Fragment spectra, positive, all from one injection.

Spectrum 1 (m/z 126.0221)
{"msms": [[56.965, 18], [84.960, 261], [98.984, 55], [102.970, 58], [108.011, 547, "C2H6NO2S+ (loss of H2O)"], [108.995, 24, "C2H5O3S+ (loss of NH3)"], [110.007, 15], [110.024, 13], [120.981, 21], [126.022, 999, "C2H8NO3S+ (precursor)"]]}
-> Taurine, NCCS(=O)(=O)O; C2H7NO3S, [M+H]+. No standard was run. Likely class: Organic sulfonic acids and derivatives. Confidence 0.93. Retention 34 s.
Chance of each structure for C2H7NO3S [M+H]+: Taurine, NCCS(=O)(=O)O 0.93 | none of these 0.07

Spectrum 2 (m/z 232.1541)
{"msms": [[60.081, 107, "C3H10N+"], [85.028, 999, "C4H5O2+"], [86.032, 53], [144.102, 21, "C7H14NO2+ (loss of C4H8O2)"], [173.081, 164, "C8H13O4+ (loss of C3H9N)"], [232.154, 412, "C11H22NO4+ (precursor)"]]}
-> [M+H]+ of CAR 4:0, C11H21NO4; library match, given at the level the spectrum supports. Compound class: acylcarnitine. Retention 39 s.

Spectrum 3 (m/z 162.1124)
{"msms": [[60.081, 180, "C3H10N+"], [61.085, 8], [84.044, 20, "C4H6NO+ (loss of C3H10O2)"], [85.028, 49, "C4H5O2+ (loss of C3H11NO)"], [98.060, 40, "C5H8NO+ (loss of C2H8O2)"], [102.091, 60, "C5H12NO+ (loss of C2H4O2)"], [103.039, 251, "C4H7O3+ (loss of C3H9N)"], [104.042, 14], [116.071, 30, "C5H10NO2+ (loss of C2H6O)"], [120.966, 11], [130.050, 8], [139.982, 5], [144.066, 14], [162.112, 999, "C7H16NO3+ (precursor)"]]}
-> Composition C7H16NO3+; not identified further. Confidence 1.00. Retention 39 s.

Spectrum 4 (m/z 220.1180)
{"msms": [[57.070, 23, "C4H9+"], [59.049, 20, "C3H7O+"], [69.070, 34, "C5H9+"], [72.045, 63, "C3H6NO+"], [85.065, 60, "C5H9O+"], [86.096, 32, "C5H12N+"], [90.055, 999, "C3H8NO2+"], [91.058, 33], [95.049, 37, "C6H7O+"], [97.028, 25], [98.024, 54, "C4H4NO2+"], [103.075, 65, "C5H11O2+"], [104.107, 849], [116.034, 161, "C4H6NO3+"], [124.076, 93, "C7H10NO+ (loss of C2H8O4)"], [142.086, 62, "C7H12NO2+ (loss of C2H6O3)"], [158.060, 23], [160.097, 26, "C7H14NO3+ (loss of C2H4O2)"], [162.955, 28], [166.086, 23, "C9H12NO2+ (loss of 3 H2O)"], [174.112, 23, "C8H16NO3+ (loss of CH2O2)"], [175.087, 95], [176.107, 53], [184.097, 214, "C9H14NO3+ (loss of 2 H2O)"], [185.101, 23], [197.952, 159], [202.072, 24], [202.107, 319, "C9H16NO4+ (loss of H2O)"], [203.111, 35], [215.962, 85], [220.118, 390, "C9H18NO5+ (precursor)"]]}
-> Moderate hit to pantothenic acid, CC(C)(CO)C(O)C(=O)NCCC(=O)O; C9H17NO5 as [M+H]+. The formula is firmer than the structure. Class: Organooxygen compounds. Retention 43 s.

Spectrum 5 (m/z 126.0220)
{"msms": [[56.965, 20], [84.960, 257], [98.984, 50], [102.970, 55], [108.011, 559, "C2H6NO2S+ (loss of H2O)"], [108.995, 22], [109.016, 14], [110.007, 14], [120.981, 19], [126.022, 999, "C2H8NO3S+ (precursor)"]]}
-> Taurine, NCCS(=O)(=O)O; C2H7NO3S, [M+H]+. No standard was run. Likely class: Organic sulfonic acids and derivatives. Confidence 0.93. Retention 44 s.
Chance of each structure for C2H7NO3S [M+H]+: Taurine, NCCS(=O)(=O)O 0.93 | none of these 0.07

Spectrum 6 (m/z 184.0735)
{"msms": [[60.081, 98, "C3H10N+ protonated trimethylamine"], [71.073, 11], [86.096, 480, "C5H12N+ (loss of H3PO4)"], [87.100, 27], [98.984, 16, "H4O4P+ (loss of C5H11N)"], [104.107, 12, "C5H14NO+ choline"], [113.964, 37], [124.938, 12], [125.000, 309, "C2H6O4P+ (loss of C3H9N)"], [126.022, 14], [131.974, 20], [137.079, 12], [184.073, 999, "C5H15NO4P+ (precursor)"]]}
-> Phosphocholine, C5H15NO4P, [M]+, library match (level 2). SMILES C[N+](C)(C)CCOP(=O)(O)O A positional isomer or stereoisomer could give the same spectrum. Class: Organic nitrogen compounds > Organonitrogen compounds. Retention 47 s.

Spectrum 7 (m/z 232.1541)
{"msms": [[60.081, 108, "C3H10N+"], [85.028, 999, "C4H5O2+"], [86.032, 52], [144.102, 23, "C7H14NO2+ (loss of C4H8O2)"], [173.081, 163, "C8H13O4+ (loss of C3H9N)"], [232.154, 378, "C11H22NO4+ (precursor)"]]}
-> CAR 4:0, C11H21NO4, [M+H]+ (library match). The spectrum gives chain length, not branching or attachment site. Class: acylcarnitine. Retention 49 s.

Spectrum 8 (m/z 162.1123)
{"msms": [[60.081, 179, "C3H10N+"], [61.084, 7], [84.044, 20, "C4H6NO+ (loss of C3H10O2)"], [85.028, 52, "C4H5O2+ (loss of C3H11NO)"], [98.060, 42, "C5H8NO+ (loss of C2H8O2)"], [102.091, 60, "C5H12NO+ (loss of C2H4O2)"], [103.039, 252, "C4H7O3+ (loss of C3H9N)"], [104.042, 11], [116.071, 31, "C5H10NO2+ (loss of C2H6O)"], [120.966, 11], [130.050, 7], [139.982, 13], [144.066, 15], [162.112, 999, "C7H16NO3+ (precursor)"]]}
-> Composition C7H16NO3+; not identified further. Confidence 1.00. Retention 50 s.

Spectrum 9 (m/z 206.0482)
{"msms": [[56.050, 83, "C3H6N+"], [58.996, 63, "C2H3S+"], [61.011, 59, "C2H5S+"], [75.044, 79, "C3H7O2+"], [76.040, 128, "C2H6NO2+"], [84.044, 278, "C4H6NO+"], [85.029, 119, "C4H5O2+"], [86.006, 189, "C3H4NS+"], [86.097, 128, "C5H12N+"], [86.990, 94, "C3H3OS+"], [100.021, 704, "C4H6NS+"], [102.056, 56, "C4H8NO2+"], [104.107, 372], [105.001, 138, "C3H5O2S+"], [109.028, 98, "C6H5O2+ (loss of CH7NO2S)"], [114.037, 408, "C5H8NS+ (loss of C2H4O4)"], [118.065, 85], [130.050, 195, "C5H8NO3+ (loss of C2H4OS)"], [132.012, 423, "C4H6NO2S+ (loss of C3H6O2)"], [142.032, 822, "C6H8NOS+ (loss of CH2O2 + H2O)"], [142.052, 126], [144.081, 101], [146.027, 999, "C5H8NO2S+ (loss of C2H4O2)"], [146.060, 669], [146.982, 456], [147.032, 66], [147.064, 159], [160.043, 379, "C6H10NO2S+ (loss of CH2O2)"], [176.040, 72], [181.982, 67], [184.015, 72], [184.970, 94], [188.038, 289, "C7H10NO3S+ (loss of H2O)"], [188.071, 827], [189.074, 301], [199.993, 112]]}
-> Composition C7H12NO4S+; not identified further. Likely class: Carboxylic acids and derivatives. Confidence 0.97. Retention 51 s.
Chance of each structure for C7H11NO4S [M+H]+: O=C(O)CCC1NC(C(=O)O)CS1 (in silico) 0.07 | CC(C(=O)O)C1NC(C(=O)O)CS1 (in silico) 0.06 | none of these 0.87

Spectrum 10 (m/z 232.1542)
{"msms": [[60.081, 123, "C3H10N+"], [72.081, 80, "C4H10N+"], [85.029, 999, "C4H5O2+"], [86.007, 39], [86.033, 45], [86.097, 75, "C5H12N+"], [128.018, 36], [132.014, 39], [142.051, 27], [173.081, 175, "C8H13O4+ (loss of C3H9N)"], [174.022, 97], [174.086, 27], [208.961, 33], [210.953, 41], [232.154, 406, "C11H22NO4+ (precursor)"]]}
-> acylcarnitine; CAR 4:0; C11H21NO4; [M+H]+. The spectrum gives chain length, not branching or attachment site. Retention 59 s.

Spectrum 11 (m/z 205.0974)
{"msms": [[118.065, 71, "C8H8N+ (loss of C3H5NO2)"], [132.081, 42, "C9H10N+ (loss of C2H3NO2)"], [144.081, 114, "C10H10N+ (loss of CH3NO2)"], [146.060, 703, "C9H8NO+ (loss of C2H5NO)"], [147.064, 83], [159.092, 82, "C10H11N2+ (loss of CH2O2)"], [170.060, 35, "C11H8NO+ (loss of H2O + NH3)"], [188.071, 999, "C11H10NO2+ (loss of NH3)"], [189.074, 155]]}
-> Neutral formula C11H12N2O2 ([M+H]+); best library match Tryptophan, SMILES NC(Cc1c[nH]c2ccccc12)C(=O)O. Ambiguous: O=C(O)CNCc1c[nH]c2ccccc12 fits too. Compound class: Organoheterocyclic compounds > Indoles and derivatives. Retention 62 s.

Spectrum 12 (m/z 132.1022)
{"msms": [[69.070, 34], [72.937, 70], [74.024, 161, "C2H4NO2+ (loss of C4H10)"], [86.097, 999, "C5H12N+ (loss of CH2O2)"], [87.100, 59], [88.022, 38], [88.039, 110, "C3H6NO2+ (loss of C3H8)"], [90.055, 234, "C3H8NO2+ (loss of C3H6)"], [90.903, 48], [90.948, 38], [99.003, 69], [113.964, 60], [122.019, 124], [132.102, 33, "C6H14NO2+ (precursor)"]]}
-> Likely formula C6H13NO2 ([M+H]+, ion C6H14NO2+). Likely class: Carboxylic acids and derivatives. Confidence 0.95. Retention 63 s.
Chance of each structure for C6H13NO2 [M+H]+: Leucine, CC(C)CC(N)C(=O)O 0.29 | Isoleucine, CCC(C)C(N)C(=O)O 0.13 | Norleucine, CCCCC(N)C(=O)O 0.03 | none of these 0.55

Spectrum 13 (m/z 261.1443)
{"msms": [[84.044, 340, "C4H6NO+"], [86.060, 23, "C4H8NO+"], [86.097, 999, "C5H12N+"], [87.100, 69], [98.984, 22], [130.050, 159, "C5H8NO3+"], [132.102, 714, "C6H14NO2+"], [133.106, 61], [142.050, 27, "C6H8NO3+"], [198.113, 161, "C10H16NO3+ (loss of CH5NO2)"], [199.116, 21], [244.118, 140, "C11H18NO5+ (loss of NH3)"], [245.121, 27], [261.144, 166, "C11H21N2O5+ (precursor)"]]}
-> Neutral formula C11H20N2O5 ([M+H]+); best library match gamma-Glutamylleucine, SMILES CC(C)CC(N=C(O)CCC(N)C(=O)O)C(=O)O. Stereochemistry is not determined. Class: Organic acids and derivatives > Carboxylic acids and derivatives. Retention 67 s.

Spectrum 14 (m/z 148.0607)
{"msms": [[56.050, 44, "C3H6N+ (loss of C2H4O4)"], [84.045, 999, "C4H6NO+ (loss of CH2O2 + H2O)"], [84.081, 75], [85.029, 22, "C4H5O2+ (loss of CH5NO2)"], [85.048, 64], [88.039, 22], [88.076, 24], [102.055, 342, "C4H8NO2+ (loss of CH2O2)"], [104.053, 24], [105.963, 26], [121.966, 27], [122.019, 73], [130.050, 360, "C5H8NO3+ (loss of H2O)"], [130.086, 40], [131.054, 33], [148.061, 66, "C5H10NO4+ (precursor)"]]}
-> Neutral formula C5H9NO4 ([M+H]+); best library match glutamic acid, SMILES NC(CCC(=O)O)C(=O)O. Stereochemistry is not determined. (Organic acids and derivatives > Carboxylic acids and derivatives). Retention 68 s.

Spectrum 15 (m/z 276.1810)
{"msms": [[60.081, 112, "C3H10N+"], [69.071, 78, "C5H9+"], [84.045, 124, "C4H6NO+"], [85.028, 999, "C4H5O2+"], [86.032, 45], [97.065, 30], [98.985, 30], [100.022, 22], [102.056, 56, "C4H8NO2+"], [103.040, 66, "C4H7O3+"], [115.077, 68], [130.050, 151, "C5H8NO3+"], [144.103, 26], [145.050, 107, "C6H9O4+"], [146.028, 111], [148.061, 118, "C5H10NO4+"], [199.100, 20], [213.926, 21], [217.111, 86], [235.172, 25], [276.180, 755, "C13H26NO5+ (precursor)"]]}
-> Level 3: CAR 6:0;O | C13H25NO5 | [M+H]+. Retention 68 s.

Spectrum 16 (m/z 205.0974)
{"msms": [[118.065, 70, "C8H8N+ (loss of C3H5NO2)"], [132.081, 43, "C9H10N+ (loss of C2H3NO2)"], [144.081, 107, "C10H10N+ (loss of CH3NO2)"], [146.060, 711, "C9H8NO+ (loss of C2H5NO)"], [147.064, 80], [159.092, 85, "C10H11N2+ (loss of CH2O2)"], [170.060, 37, "C11H8NO+ (loss of H2O + NH3)"], [188.071, 999, "C11H10NO2+ (loss of NH3)"], [189.074, 158]]}
-> [M+H]+, C11H12N2O2, NC(Cc1c[nH]c2ccccc12)C(=O)O, Tryptophan [level 2] The isomer O=C(O)CNCc1c[nH]c2ccccc12 fits about as well. (Indoles and derivatives). Retention 73 s.

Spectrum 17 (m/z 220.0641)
{"msms": [[56.050, 84, "C3H6N+"], [58.066, 38], [86.007, 37], [86.991, 38], [87.015, 38], [88.023, 66, "C3H6NS+"], [88.076, 130, "C4H10NO+"], [90.977, 39], [104.054, 64], [104.108, 52, "C5H14NO+"], [114.037, 117, "C5H8NS+"], [116.071, 76, "C5H10NO2+"], [119.018, 56], [119.051, 52], [126.056, 21], [128.071, 73, "C6H10NO2+ (loss of C2H4O2S)"], [146.065, 47], [160.043, 600, "C6H10NO2S+ (loss of C2H4O2)"], [161.047, 36], [163.041, 49, "C6H11O3S+ (loss of C2H3NO)"], [172.952, 81], [174.059, 999, "C7H12NO2S+ (loss of CH2O2)"], [175.062, 97], [176.055, 27], [178.125, 43], [180.940, 22], [192.941, 41], [197.953, 81], [207.958, 41], [215.965, 41], [216.964, 60], [220.064, 242, "C8H14NO4S+ (precursor)"]]}
-> Likely formula C8H13NO4S ([M+H]+, ion C8H14NO4S+). Likely class: Carboxylic acids and derivatives. Confidence 0.96. Retention 76 s.
Chance of each structure for C8H13NO4S [M+H]+: COC(=O)C(C)N1CSCC1C(=O)O (in silico) 0.16 | none of these 0.84

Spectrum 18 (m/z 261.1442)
{"msms": [[57.070, 24], [84.045, 307, "C4H6NO+"], [86.060, 29, "C4H8NO+"], [86.097, 999, "C5H12N+"], [87.100, 58], [98.984, 27], [130.050, 149, "C5H8NO3+"], [132.102, 725, "C6H14NO2+"], [133.106, 61], [142.050, 34, "C6H8NO3+"], [169.086, 26, "C9H13O3+ (loss of C2H8N2O2)"], [198.113, 158, "C10H16NO3+ (loss of CH5NO2)"], [199.117, 27], [240.018, 30], [244.118, 121, "C11H18NO5+ (loss of NH3)"], [245.121, 25], [258.027, 36], [261.144, 172, "C11H21N2O5+ (precursor)"]]}
-> C11H20N2O5, seen as [M+H]+. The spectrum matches gamma-Glutamylleucine, CC(C)CC(N=C(O)CCC(N)C(=O)O)C(=O)O (MSI level 2). No standard was run, so an isomer is possible. Compound class: Carboxylic acids and derivatives. Retention 77 s.

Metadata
Organism or sample type: Mus musculus
MS platform: Q-Exactive
Preparation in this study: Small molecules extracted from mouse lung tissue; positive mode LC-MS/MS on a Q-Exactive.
Genotype: LDLR knockout
Setting: In chamber
Method: positive mode LC-MS/MS, Q-Exactive
Latitude and longitude as deposited: 32.84 N, 117.26 W
Medium: high-fat diet
Time: 6 weeks
Treatment: intermittent hypoxia/hypercapnia (IHH)
Material: lung tissue
Project: Mouse Lung Tissue Extract
Accession: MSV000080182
